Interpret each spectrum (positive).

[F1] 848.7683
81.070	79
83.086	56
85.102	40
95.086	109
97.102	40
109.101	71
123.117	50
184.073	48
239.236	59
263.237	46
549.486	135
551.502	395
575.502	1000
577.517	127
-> Level 3: TG 50:2 | C53H98O6 | [M+NH4]+. RT = 1288 s Collision energy 25.
Assigned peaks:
  81.070 C6H9+
  83.086 C6H11+
  85.102 C6H13+
  95.086 C7H11+
  97.102 C7H13+
  109.101 C8H13+
  123.117 C9H15+
  239.236 C16H31O+
  263.237 C18H31O+
  551.502 C35H67O4+
  575.502 C37H67O4+

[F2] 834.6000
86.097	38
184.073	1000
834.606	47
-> Ion C48H85NO8P+, likely [M+H]+ of C48H84NO8P; structure open. RT = 1292 s Collision energy 25.
Assigned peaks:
  184.073 C5H15NO4P+
  834.606 C48H85NO8P+ (precursor)

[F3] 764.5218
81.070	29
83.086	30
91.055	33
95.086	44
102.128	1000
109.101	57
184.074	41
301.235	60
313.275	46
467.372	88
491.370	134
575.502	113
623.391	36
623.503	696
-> Ion C43H75NO8P+, likely [M+H]+ of C43H74NO8P; structure open. Likely class: Glycerophospholipids. RT = 1294 s Collision energy 25.
Assigned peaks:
  95.086 C7H11+
  102.128 C6H16N+
  109.101 C8H13+
  184.074 C5H15NO4P+
  313.275 C19H37O3+
  467.372 C28H51O5+
  575.502 C37H67O4+ (loss of C6H8NO4P)

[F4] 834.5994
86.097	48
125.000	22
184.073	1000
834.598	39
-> Ion C48H85NO8P+, likely [M+H]+ of C48H84NO8P; structure open. RT = 1285 s Collision energy 25.
Assigned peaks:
  86.097 C5H12N+
  184.073 C5H15NO4P+
  834.598 C48H85NO8P+ (precursor)

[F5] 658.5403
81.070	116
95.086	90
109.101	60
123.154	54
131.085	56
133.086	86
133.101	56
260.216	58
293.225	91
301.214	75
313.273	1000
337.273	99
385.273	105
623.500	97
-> Level 3: DG 16:0_22:6 | C41H68O5 | [M+NH4]+. Double-bond positions are not determined. RT = 1290 s Collision energy 25.
Assigned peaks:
  81.070 C6H9+
  95.086 C7H11+
  109.101 C8H13+
  131.085 C10H11+
  133.101 C10H13+
  337.273 C21H37O3+

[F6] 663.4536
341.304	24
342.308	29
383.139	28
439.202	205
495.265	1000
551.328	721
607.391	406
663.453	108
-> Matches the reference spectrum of Tris(2,4-di-tert-butylphenyl)phosphate. Formula C42H63O4P, ion [M+H]+, structure CC(C)(C)c1ccc(OP(=O)(Oc2ccc(C(C)(C)C)cc2C(C)(C)C)Oc2ccc(C(C)(C)C)cc2C(C)(C)C)c(C(C)(C)C)c1. RT = 1288 s Collision energy 25.
Assigned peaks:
  439.202 C26H32O4P+
  495.265 C30H40O4P+ (loss of C12H24)
  551.328 C34H48O4P+ (loss of C8H16)
  607.391 C38H56O4P+ (loss of C4H8)
  663.453 C42H64O4P+ (precursor)

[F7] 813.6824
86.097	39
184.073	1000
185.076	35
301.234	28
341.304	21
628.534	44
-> sphingomyelin; SM 42:2;O2; C47H93N2O6P; [M+H]+. Only the total of carbons and double bonds is known. RT = 1285 s Collision energy 25.
Assigned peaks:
  184.073 C5H15NO4P+

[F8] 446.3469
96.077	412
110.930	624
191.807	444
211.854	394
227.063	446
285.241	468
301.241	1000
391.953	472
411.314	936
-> Unassigned. RT = 1293 s Collision energy 25.

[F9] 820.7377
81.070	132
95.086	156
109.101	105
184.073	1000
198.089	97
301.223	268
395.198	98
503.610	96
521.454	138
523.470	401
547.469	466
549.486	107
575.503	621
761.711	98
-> triacylglycerol; TG 48:2; C51H94O6; [M+NH4]+. RT = 1287 s Collision energy 25.
Assigned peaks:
  81.070 C6H9+
  95.086 C7H11+
  109.101 C8H13+
  575.503 C37H67O4+

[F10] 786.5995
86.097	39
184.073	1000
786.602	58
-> Composition C44H85NO8P+; not identified further. RT = 1289 s Collision energy 25.
Assigned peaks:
  184.073 C5H15NO4P+
  786.602 C44H85NO8P+ (precursor)

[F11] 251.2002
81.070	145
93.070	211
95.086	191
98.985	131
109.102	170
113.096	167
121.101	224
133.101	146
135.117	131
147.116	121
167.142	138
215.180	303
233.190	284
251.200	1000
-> Composition C16H27O2+; not identified further. RT = 1288 s Collision energy 25.
Assigned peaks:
  81.070 C6H9+ (loss of C10H18O2)
  93.070 C7H9+ (loss of C9H18O2)
  95.086 C7H11+ (loss of C9H16O2)
  109.102 C8H13+ (loss of C8H14O2)
  113.096 C7H13O+ (loss of C9H14O)
  121.101 C9H13+ (loss of C7H14O2)
  133.101 C10H13+ (loss of C6H14O2)
  135.117 C10H15+ (loss of C6H12O2)
  147.116 C11H15+ (loss of C5H12O2)
  215.180 C16H23+ (loss of 2 H2O)
  233.190 C16H25O+ (loss of H2O)
  251.200 C16H27O2+ (precursor)

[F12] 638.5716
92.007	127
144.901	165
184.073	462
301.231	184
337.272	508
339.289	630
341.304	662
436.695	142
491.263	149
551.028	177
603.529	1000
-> Unassigned. RT = 1286 s Collision energy 25.

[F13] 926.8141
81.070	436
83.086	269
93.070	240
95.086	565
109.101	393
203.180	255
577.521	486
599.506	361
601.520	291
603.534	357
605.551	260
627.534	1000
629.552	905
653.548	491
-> Level 3: TG 56:5 | C59H104O6 | [M+NH4]+. RT = 1285 s Collision energy 25.
Assigned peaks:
  81.070 C6H9+
  83.086 C6H11+
  93.070 C7H9+
  95.086 C7H11+
  109.101 C8H13+
  203.180 C15H23+
  577.521 C37H69O4+
  599.506 C39H67O4+
  601.520 C39H69O4+
  603.534 C39H71O4+
  605.551 C39H73O4+
  627.534 C41H71O4+
  629.552 C41H73O4+

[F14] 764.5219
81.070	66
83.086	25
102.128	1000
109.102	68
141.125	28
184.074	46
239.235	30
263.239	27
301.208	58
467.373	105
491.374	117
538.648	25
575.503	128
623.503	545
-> Fragments are those of a phosphatidylethanolamine. Mass fits PE 38:6, C43H74NO8P, as [M+H]+. RT = 1287 s Collision energy 25.
Assigned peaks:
  81.070 C6H9+
  102.128 C6H16N+
  109.102 C8H13+
  467.373 C28H51O5+
  491.374 C30H51O5+
  575.503 C37H67O4+ (loss of C6H8NO4P)

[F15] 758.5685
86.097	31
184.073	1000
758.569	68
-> [M+H]+ of PC 34:2, C42H80NO8P. RT = 1288 s Collision energy 25.
Assigned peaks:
  184.073 C5H15NO4P+
  758.569 C42H81NO8P+ (precursor)

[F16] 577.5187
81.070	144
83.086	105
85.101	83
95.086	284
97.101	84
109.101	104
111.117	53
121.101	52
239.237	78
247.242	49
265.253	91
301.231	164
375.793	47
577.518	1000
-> Composition C37H69O4+; not identified further. RT = 1292 s Collision energy 25.
Assigned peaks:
  81.070 C6H9+
  83.086 C6H11+
  85.101 C6H13+
  95.086 C7H11+
  97.101 C7H13+
  109.101 C8H13+
  111.117 C8H15+
  121.101 C9H13+
  239.237 C16H31O+
  247.242 C18H31+
  265.253 C18H33O+
  577.518 C37H69O4+ (precursor)

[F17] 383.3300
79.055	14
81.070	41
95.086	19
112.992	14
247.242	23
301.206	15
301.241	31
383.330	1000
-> Composition C27H43O+; not identified further. RT = 1292 s Collision energy 25.
Assigned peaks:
  79.055 C6H7+
  81.070 C6H9+
  95.086 C7H11+
  247.242 C18H31+ (loss of C9H12O)
  383.330 C27H43O+ (precursor)
Structure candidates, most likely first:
  3,5-cholestadien-7-one, CC(C)CCCC(C)C1CCC2C3C(=O)C=C4C=CCCC4(C)C3CCC12C as [M+H]+, p=0.15
  CC(C)CCCC(C)C1CCC2C3C(C=O)=C4C=CCCC4(C)C3CCC12C as [M+H]+, p=0.06
  CC(C)CCCC(C)C1CCC2C3=CC=C4CC(=O)CCC4(C)C3CCC21C as [M+H]+, p=0.05
  7-Oxocholesterol, CC(C)CCCC(C)C1CCC2C3C(=O)C=C4CC(O)CCC4(C)C3CCC12C as [M+H-H2O]+, p=0.04
  something else, p=0.70

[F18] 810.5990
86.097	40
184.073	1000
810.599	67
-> Ion C46H85NO8P+, likely [M+H]+ of C46H84NO8P; structure open. RT = 1288 s Collision energy 25.
Assigned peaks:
  184.073 C5H15NO4P+
  810.599 C46H85NO8P+ (precursor)

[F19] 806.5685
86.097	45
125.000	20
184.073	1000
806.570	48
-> [M+H]+ of PC 38:6, C46H80NO8P. RT = 1290 s Collision energy 25.
Assigned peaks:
  86.097 C5H12N+
  184.073 C5H15NO4P+
  806.570 C46H81NO8P+ (precursor)

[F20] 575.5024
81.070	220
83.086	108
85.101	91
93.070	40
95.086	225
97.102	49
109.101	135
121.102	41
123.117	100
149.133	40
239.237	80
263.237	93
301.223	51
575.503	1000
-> Composition C37H67O4+; not identified further. RT = 1284 s Collision energy 25.
Assigned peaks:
  81.070 C6H9+
  83.086 C6H11+
  85.101 C6H13+
  93.070 C7H9+
  95.086 C7H11+
  97.102 C7H13+
  109.101 C8H13+
  121.102 C9H13+
  123.117 C9H15+
  149.133 C11H17+
  239.237 C16H31O+
  263.237 C18H31O+
  575.503 C37H67O4+ (precursor)

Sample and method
Species: Mus musculus
Instrument: Thermo Q Exactive Plus Orbitrap
Material: liver
Treatment: 24 h fasting, no NAC
Method: positive mode, reversed phase C18
Genotype: wild type
Sample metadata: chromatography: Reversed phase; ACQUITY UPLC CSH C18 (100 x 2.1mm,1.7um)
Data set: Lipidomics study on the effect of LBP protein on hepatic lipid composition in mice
